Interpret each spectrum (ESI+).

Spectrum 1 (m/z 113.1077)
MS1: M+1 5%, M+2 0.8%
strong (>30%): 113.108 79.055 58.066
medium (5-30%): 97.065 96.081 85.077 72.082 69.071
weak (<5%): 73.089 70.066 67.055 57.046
Assigned ions: 96.081 C6H10N+, 85.077 C4H9N2+, 72.082 C4H10N+, 69.071 C5H9+, 58.066 C3H8N+. Likely formula C6H12N2 ([M+H]+, ion C6H13N2+). tR 788 s. CE 30.

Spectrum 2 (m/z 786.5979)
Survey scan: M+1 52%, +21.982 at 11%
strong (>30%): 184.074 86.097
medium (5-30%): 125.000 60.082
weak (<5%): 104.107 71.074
Fragments are those of a phosphatidylcholine. Mass fits PC 36:2, C44H84NO8P, as [M+H]+. Only the total of carbons and double bonds is known. tR 788 s. CE 30.

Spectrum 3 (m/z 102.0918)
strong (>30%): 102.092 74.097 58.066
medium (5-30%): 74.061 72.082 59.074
Ion formula C5H12NO+; adduct and structure open. tR 788 s. CE 30.

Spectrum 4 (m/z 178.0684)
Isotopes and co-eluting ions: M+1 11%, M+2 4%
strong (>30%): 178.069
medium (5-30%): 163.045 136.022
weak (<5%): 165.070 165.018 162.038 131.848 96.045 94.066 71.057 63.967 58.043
Likely formula C10H11NS ([M+H]+, ion C10H12NS+). tR 789 s. CE 30.
Structure candidates for C10H11NS [M+H]+, most likely first: 2-propan-2-yl-1,3-benzothiazole, CC(C)c1nc2ccccc2s1: 0.07; 2-propan-2-ylthieno[2,3-b]pyridine, CC(C)c1cc2cccnc2s1: 0.04; other: 0.89

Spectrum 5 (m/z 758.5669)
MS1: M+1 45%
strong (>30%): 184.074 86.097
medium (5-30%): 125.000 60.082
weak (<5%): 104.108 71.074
phosphatidylcholine; PC 34:2; C42H80NO8P; [M+H]+. tR 790 s. CE 30.

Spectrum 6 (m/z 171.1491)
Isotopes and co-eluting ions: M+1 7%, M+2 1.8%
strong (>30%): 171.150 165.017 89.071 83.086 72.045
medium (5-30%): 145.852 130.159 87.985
Likely formula C9H18N2O ([M+H]+, ion C9H19N2O+). tR 790 s. CE 30.
Structure candidates for C9H18N2O [M+H]+, most likely first: 3-Cyclohexyl-1,1-dimethylurea, CN(C)C(=O)NC1CCCCC1: 0.34; other: 0.66

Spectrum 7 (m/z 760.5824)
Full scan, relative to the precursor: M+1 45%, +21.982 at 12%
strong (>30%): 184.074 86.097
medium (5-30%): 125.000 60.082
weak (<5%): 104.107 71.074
Peaks explained: 184.074 C5H15NO4P+, 125.000 C2H6O4P+, 86.097 C5H12N+. Fragments are those of a phosphatidylcholine. Mass fits PC 34:1, C42H82NO8P, as [M+H]+. Sum composition; the individual chains are not resolved. tR 791 s. CE 30.

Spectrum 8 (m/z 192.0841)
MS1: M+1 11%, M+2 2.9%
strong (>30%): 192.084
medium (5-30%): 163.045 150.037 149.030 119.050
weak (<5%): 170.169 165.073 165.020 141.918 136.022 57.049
Ion formula C11H14NS+; adduct and structure open. tR 791 s. CE 30.

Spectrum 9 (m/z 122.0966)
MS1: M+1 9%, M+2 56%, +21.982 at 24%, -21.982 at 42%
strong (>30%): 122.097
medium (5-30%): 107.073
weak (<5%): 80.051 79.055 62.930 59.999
Likely formula C8H11N ([M+H]+, ion C8H12N+). tR 791 s. CE 30.
Structure candidates for C8H11N [M+H]+, most likely first: N,N-Dimethylaniline, CN(C)c1ccccc1: 0.41; 3-methylidenehepta-4,6-dien-2-imine, C=CC=CC(=C)C(C)=N: 0.04; 2,4,6-Trimethylpyridine, Cc1cc(C)nc(C)c1: 0.04; other: 0.51

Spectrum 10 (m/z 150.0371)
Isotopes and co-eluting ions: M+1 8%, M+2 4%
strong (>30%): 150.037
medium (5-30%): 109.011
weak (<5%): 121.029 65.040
Fragments: 109.011 C6H5S+, 65.040 C5H5+. Ion formula C8H8NS+; adduct and structure open. tR 792 s. CE 30.

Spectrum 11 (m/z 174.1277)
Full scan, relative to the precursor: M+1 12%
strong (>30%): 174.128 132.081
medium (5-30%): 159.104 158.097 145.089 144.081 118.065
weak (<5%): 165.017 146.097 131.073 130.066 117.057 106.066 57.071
Assigned ions: 158.097 C11H12N+, 144.081 C10H10N+, 132.081 C9H10N+, 118.065 C8H8N+. [M+H]+, C12H15N, CC1=CC(C)(C)Nc2ccccc21, 2,2,4-Trimethyl-1,2-dihydroquinoline [level 2]. tR 793 s. CE 30.

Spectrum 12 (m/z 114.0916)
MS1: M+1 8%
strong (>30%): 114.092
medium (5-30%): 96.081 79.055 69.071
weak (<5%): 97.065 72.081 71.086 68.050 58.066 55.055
Ion formula C6H12NO+; adduct and structure open. tR 793 s. CE 30.

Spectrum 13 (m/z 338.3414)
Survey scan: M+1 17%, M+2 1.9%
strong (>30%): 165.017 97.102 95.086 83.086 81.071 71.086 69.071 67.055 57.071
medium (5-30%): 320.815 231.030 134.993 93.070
Peaks explained: 97.102 C7H13+, 95.086 C7H11+, 83.086 C6H11+, 71.086 C5H11+, 69.071 C5H9+, 57.071 C4H9+. Ion formula C22H44NO+; adduct and structure open. tR 794 s. CE 30.

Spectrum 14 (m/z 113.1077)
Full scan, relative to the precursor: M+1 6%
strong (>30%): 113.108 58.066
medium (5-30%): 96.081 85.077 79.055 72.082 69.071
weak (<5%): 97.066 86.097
Likely formula C6H12N2 ([M+H]+, ion C6H13N2+). tR 795 s. CE 30.

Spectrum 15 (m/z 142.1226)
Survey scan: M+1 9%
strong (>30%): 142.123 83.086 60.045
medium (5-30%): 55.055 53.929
Fragments: 83.086 C6H11+, 60.045 C2H6NO+, 55.055 C4H7+. Likely formula C8H15NO ([M+H]+, ion C8H16NO+). tR 795 s. CE 30.
Structure candidates for C8H15NO [M+H]+, most likely first: N-Cyclohexylacetamide, CC(=O)NC1CCCCC1: 0.47; other: 0.53

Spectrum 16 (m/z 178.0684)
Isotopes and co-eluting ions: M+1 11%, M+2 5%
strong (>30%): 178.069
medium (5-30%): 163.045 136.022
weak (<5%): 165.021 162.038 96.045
Fragments: 162.038 C9H8NS+, 136.022 C7H6NS+. Likely formula C10H11NS ([M+H]+, ion C10H12NS+). tR 796 s. CE 30.
Structure candidates for C10H11NS [M+H]+, most likely first: 2-propan-2-yl-1,3-benzothiazole, CC(C)c1nc2ccccc2s1: 0.07; 2-propan-2-ylthieno[2,3-b]pyridine, CC(C)c1cc2cccnc2s1: 0.04; other: 0.89

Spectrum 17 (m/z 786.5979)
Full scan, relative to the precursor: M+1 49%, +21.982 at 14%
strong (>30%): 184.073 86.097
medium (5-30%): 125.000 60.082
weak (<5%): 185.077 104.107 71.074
Peaks explained: 184.073 C5H15NO4P+, 125.000 C2H6O4P+, 86.097 C5H12N+, 60.082 C3H10N+. PC 36:2, C44H84NO8P, [M+H]+; phosphatidylcholine by its class-specific fragments. Only the total of carbons and double bonds is known. tR 796 s. CE 30.

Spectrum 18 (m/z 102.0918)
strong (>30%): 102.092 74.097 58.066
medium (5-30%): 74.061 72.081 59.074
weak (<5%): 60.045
Assigned ions: 74.097 C4H12N+, 74.061 C3H8NO+, 72.081 C4H10N+, 58.066 C3H8N+. Ion formula C5H12NO+; adduct and structure open. tR 797 s. CE 30.

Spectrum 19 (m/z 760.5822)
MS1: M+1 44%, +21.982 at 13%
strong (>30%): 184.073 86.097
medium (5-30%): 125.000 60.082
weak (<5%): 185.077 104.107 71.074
Lipid: PC 34:1 (C42H82NO8P, [M+H]+). Only the total of carbons and double bonds is known. tR 797 s. CE 30.

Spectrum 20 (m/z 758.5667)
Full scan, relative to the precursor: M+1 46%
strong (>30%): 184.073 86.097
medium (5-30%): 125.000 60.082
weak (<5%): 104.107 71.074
Main product ions: 184.073 C5H15NO4P+, 125.000 C2H6O4P+, 86.097 C5H12N+, 60.082 C3H10N+. phosphatidylcholine; PC 34:2; C42H80NO8P; [M+H]+. tR 798 s. CE 30.

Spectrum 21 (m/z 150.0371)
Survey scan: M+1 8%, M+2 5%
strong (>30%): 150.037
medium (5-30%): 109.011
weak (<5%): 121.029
Ion formula C8H8NS+; adduct and structure open. tR 799 s. CE 30.

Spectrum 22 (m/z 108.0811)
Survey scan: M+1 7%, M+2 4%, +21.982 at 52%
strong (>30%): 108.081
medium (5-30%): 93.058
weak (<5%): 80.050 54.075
Ion formula C7H10N+; adduct and structure open. tR 799 s. CE 30.
Structure candidates for C7H9N [M+H]+, most likely first: 3-ethylpyridine, CCc1cccnc1: 0.11; 4-Methylaniline, Cc1ccc(N)cc1: 0.09; N-Methylaniline, CNc1ccccc1: 0.04; 2-ethylpyridine, CCc1ccccn1: 0.03; other: 0.73

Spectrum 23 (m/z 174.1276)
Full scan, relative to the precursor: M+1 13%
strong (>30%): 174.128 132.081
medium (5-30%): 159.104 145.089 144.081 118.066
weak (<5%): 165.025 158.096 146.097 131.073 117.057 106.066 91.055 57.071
Main product ions: 132.081 C9H10N+, 118.066 C8H8N+. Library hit: 2,2,4-Trimethyl-1,2-dihydroquinoline; C12H15N; [M+H]+; CC1=CC(C)(C)Nc2ccccc21. Regioisomers cannot be ruled out by MS2. tR 800 s. CE 30.

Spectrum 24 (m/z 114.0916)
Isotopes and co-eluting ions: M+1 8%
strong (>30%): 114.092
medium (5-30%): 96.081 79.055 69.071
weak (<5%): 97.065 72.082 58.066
Ion formula C6H12NO+; adduct and structure open. tR 800 s. CE 30.

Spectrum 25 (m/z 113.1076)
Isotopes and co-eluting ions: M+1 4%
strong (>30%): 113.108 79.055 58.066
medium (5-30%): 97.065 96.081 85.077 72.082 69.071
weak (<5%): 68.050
Likely formula C6H12N2 ([M+H]+, ion C6H13N2+). tR 801 s. CE 30.

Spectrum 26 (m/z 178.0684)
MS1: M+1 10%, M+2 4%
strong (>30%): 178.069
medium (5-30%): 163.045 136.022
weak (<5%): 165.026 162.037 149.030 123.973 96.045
Likely formula C10H11NS ([M+H]+, ion C10H12NS+). tR 803 s. CE 30.
Structure candidates for C10H11NS [M+H]+, most likely first: 2-propan-2-yl-1,3-benzothiazole, CC(C)c1nc2ccccc2s1: 0.07; 2-propan-2-ylthieno[2,3-b]pyridine, CC(C)c1cc2cccnc2s1: 0.04; other: 0.89

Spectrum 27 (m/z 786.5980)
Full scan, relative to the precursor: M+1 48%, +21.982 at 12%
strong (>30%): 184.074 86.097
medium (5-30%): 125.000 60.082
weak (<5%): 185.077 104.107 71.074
Lipid: PC 36:2 (C44H84NO8P, [M+H]+). Sum composition; the individual chains are not resolved. tR 803 s. CE 30.

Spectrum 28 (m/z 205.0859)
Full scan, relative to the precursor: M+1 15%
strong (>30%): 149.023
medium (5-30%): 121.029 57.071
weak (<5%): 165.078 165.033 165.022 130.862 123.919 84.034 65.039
Assigned ions: 149.023 C8H5O3+, 121.029 C7H5O2+, 57.071 C4H9+. Ion formula C12H13O3+; adduct and structure open. Class: Benzene and substituted derivatives. tR 803 s. CE 30.

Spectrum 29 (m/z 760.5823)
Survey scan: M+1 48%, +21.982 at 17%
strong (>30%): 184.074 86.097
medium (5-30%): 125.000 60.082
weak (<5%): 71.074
PC 34:1, C42H82NO8P, [M+H]+; phosphatidylcholine by its class-specific fragments. tR 804 s. CE 30.

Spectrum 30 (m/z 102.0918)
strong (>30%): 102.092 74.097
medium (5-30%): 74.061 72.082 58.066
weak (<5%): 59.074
Ion formula C5H12NO+; adduct and structure open. tR 805 s. CE 30.

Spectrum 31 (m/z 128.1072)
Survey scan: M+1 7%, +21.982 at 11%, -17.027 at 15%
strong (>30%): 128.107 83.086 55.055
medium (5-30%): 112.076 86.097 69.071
Peaks explained: 112.076 C6H10NO+, 86.097 C5H12N+, 83.086 C6H11+, 55.055 C4H7+. Ion formula C7H14NO+; adduct and structure open. tR 805 s. CE 30.

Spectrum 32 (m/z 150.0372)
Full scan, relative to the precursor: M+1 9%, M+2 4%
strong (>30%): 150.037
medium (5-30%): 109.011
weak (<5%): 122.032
Ion formula C8H8NS+; adduct and structure open. tR 805 s. CE 30.

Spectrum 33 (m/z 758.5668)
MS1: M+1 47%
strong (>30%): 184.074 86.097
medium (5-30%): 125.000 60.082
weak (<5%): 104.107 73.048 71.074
Fragment formulas: 184.074 C5H15NO4P+, 125.000 C2H6O4P+, 86.097 C5H12N+. Lipid: PC 34:2 (C42H80NO8P, [M+H]+). tR 806 s. CE 30.

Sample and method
Source: Homo sapiens
Instrument: Thermo Q Exactive Orbitrap
Run details: method: positive mode, reversed phase; time: 24 h; strain: 5637 bladder cancer cell line; material: cultured cells; chromatography: Reversed phase; Acquity UPLC HSS T3 (150 x 2.1mm,1.8um); sample source: T24 cells
Project: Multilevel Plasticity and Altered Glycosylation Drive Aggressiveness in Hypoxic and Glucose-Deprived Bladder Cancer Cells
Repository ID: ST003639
